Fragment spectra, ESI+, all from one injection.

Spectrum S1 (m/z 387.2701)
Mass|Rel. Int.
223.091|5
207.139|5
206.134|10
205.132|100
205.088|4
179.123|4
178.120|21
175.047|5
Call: Composition C20H36N4NaO2+; not identified further. Confidence 0.98. RT = 4.2 min.
Annotated peaks: 178.120 C9H17NNaO+; 175.047 C7H8N2NaO2+

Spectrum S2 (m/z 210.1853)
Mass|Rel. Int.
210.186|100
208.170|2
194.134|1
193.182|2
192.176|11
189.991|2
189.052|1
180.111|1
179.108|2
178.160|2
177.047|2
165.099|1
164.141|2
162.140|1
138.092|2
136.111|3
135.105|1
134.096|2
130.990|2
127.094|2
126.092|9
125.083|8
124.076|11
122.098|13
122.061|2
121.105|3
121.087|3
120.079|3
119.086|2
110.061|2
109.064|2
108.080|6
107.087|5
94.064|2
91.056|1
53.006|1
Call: Composition C13H24NO+; not identified further. Confidence 0.98. RT = 5.6 min.
Annotated peaks: 210.186 precursor; 192.176 C13H22N+; 178.160 C12H20N+; 138.092 C8H12NO+; 136.111 C9H14N+; 126.092 C7H12NO+; 124.076 C7H10NO+; 122.098 C8H12N+; 110.061 C6H8NO+; 109.064 C7H9O+; 108.080 C7H10N+; 94.064 C6H8N+

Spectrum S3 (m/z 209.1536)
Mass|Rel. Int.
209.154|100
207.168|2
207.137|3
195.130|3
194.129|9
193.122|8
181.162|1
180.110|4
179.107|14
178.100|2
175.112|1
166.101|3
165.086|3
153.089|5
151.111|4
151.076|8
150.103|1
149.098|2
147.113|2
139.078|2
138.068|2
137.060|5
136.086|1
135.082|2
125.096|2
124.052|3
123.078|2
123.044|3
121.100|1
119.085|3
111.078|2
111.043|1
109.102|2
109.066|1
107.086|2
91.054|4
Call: C13H21O2+; most likely C13H20O2 as [M+H]+. No structure assigned. Likely class: Pyrans. Confidence 0.93. RT = 6.2 min.
Annotated peaks: 209.154 precursor; 193.122 C12H17O2+; 179.107 C11H15O2+; 175.112 C12H15O+; 151.076 C9H11O2+; 137.060 C8H9O2+; 125.096 C8H13O+; 123.044 C7H7O2+; 119.085 C9H11+; 111.043 C6H7O2+; 109.102 C8H13+; 109.066 C7H9O+; 107.086 C8H11+; 91.054 C7H7+

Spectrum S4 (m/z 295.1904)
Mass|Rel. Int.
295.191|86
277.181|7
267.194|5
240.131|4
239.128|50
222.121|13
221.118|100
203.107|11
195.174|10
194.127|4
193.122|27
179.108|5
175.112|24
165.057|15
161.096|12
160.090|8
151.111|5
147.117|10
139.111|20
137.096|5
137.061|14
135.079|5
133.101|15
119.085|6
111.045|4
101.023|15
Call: C17H27O4+; most likely C17H26O4 as [M+H]+. No structure assigned. Confidence 0.90. RT = 6.6 min.
Annotated peaks: 295.191 precursor; 277.181 C17H25O3+; 267.194 C16H27O3+; 239.128 C13H19O4+; 221.118 C13H17O3+; 195.174 C13H23O+; 193.122 C12H17O2+; 179.108 C11H15O2+; 175.112 C12H15O+; 161.096 C11H13O+; 151.111 C10H15O+; 147.117 C11H15+; 139.111 C9H15O+; 137.096 C9H13O+; 137.061 C8H9O2+; 133.101 C10H13+; 119.085 C9H11+; 111.045 C6H7O2+; 101.023 C4H5O3+

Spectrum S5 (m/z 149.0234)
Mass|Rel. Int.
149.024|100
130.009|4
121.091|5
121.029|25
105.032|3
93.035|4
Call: Composition C8H5O3+; not identified further. Confidence 1.00. RT = 8.0 min.
Annotated peaks: 149.024 precursor; 121.029 C7H5O2+

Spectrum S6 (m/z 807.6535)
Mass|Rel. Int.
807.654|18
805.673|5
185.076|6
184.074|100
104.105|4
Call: Composition C44H92N2O8P+; not identified further. Likely class: Glycerophospholipids. Confidence 1.00. RT = 10.0 min.
Annotated peaks: 807.654 precursor; 184.074 C5H15NO4P+

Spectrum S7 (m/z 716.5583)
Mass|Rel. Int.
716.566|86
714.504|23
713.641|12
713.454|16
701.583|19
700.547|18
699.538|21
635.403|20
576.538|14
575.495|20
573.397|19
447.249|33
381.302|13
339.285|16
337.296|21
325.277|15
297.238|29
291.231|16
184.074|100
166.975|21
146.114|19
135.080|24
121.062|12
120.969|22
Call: ether phosphatidylcholine; PC O-32:2; C40H78NO7P; [M+H]+. RT = 10.9 min.
Annotated peaks: 716.566 precursor; 699.538 C40H76O7P+; 576.538 C37H70NO3+; 573.397 C31H58O7P+; 447.249 C22H40O7P+; 381.302 C23H41O4+; 291.231 C19H31O2+; 184.074 C5H15NO4P+; 166.975 C3H4O6P+; 135.080 C9H11O+; 120.969 C2H2O4P+

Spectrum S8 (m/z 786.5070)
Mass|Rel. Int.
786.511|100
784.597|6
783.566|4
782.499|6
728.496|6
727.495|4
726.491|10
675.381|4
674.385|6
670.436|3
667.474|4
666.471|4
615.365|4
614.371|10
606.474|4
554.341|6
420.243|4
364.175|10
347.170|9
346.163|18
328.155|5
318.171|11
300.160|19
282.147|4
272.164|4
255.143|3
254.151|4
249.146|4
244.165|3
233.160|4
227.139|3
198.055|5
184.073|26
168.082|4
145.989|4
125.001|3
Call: The ion is best explained as C45H73NO8P+. RT = 11.0 min.
Annotated peaks: 786.511 precursor; 674.385 C37H57NO8P+; 667.474 C38H68O7P+; 554.341 C33H49NO4P+; 318.171 C18H24NO4+; 300.160 C18H22NO3+; 282.147 C11H25NO5P+; 254.151 C10H25NO4P+; 198.055 C12H8NO2+; 184.073 C5H15NO4P+; 168.082 C12H10N+; 125.001 C2H6O4P+

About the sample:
Source: Tunicata
MS platform: Bruker Maxis qTOF
Preparation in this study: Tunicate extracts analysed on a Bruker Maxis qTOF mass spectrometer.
Sample: setting: South Africa marine collection; method: Bruker Maxis qTOF; material: tunicate extract
Project: South African Tunicate Collection
